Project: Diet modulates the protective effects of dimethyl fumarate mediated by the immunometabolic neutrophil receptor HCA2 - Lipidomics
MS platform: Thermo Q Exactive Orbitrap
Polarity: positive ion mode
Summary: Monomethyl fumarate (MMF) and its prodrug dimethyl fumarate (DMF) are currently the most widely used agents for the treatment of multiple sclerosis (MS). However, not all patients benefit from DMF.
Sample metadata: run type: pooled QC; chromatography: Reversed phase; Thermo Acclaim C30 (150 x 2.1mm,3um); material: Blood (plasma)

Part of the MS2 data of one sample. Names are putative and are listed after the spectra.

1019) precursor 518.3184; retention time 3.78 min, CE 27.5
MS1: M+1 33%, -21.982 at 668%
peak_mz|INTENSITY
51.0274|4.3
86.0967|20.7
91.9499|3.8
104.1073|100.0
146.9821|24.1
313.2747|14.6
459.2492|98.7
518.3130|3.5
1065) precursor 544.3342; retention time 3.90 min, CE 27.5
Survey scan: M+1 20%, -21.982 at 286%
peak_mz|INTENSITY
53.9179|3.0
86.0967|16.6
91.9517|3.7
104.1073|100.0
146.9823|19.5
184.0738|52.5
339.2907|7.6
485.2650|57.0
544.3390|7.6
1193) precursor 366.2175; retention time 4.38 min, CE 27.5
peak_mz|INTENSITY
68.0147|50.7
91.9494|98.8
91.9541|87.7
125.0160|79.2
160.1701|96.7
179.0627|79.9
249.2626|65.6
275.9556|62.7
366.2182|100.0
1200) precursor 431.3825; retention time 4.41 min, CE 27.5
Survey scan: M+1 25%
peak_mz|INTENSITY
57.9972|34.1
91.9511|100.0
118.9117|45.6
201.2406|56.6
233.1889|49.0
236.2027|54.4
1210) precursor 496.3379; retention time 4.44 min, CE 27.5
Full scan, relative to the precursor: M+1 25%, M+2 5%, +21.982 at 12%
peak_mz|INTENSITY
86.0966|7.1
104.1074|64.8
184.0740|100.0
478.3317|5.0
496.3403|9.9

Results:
1019 (518.3184): [M+Na]+ of LPC 16:0, C24H50NO7P; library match, given at the level the spectrum supports.
1065 (544.3342): Tentative: LPC 18:1 (C26H52NO7P, [M+Na]+).
1193 (366.2175): No annotation.
1200 (431.3825): Unknown.
1210 (496.3379): Fragments are those of a lysophosphatidylcholine. Mass fits LPC 16:0, C24H50NO7P, as [M+H]+.
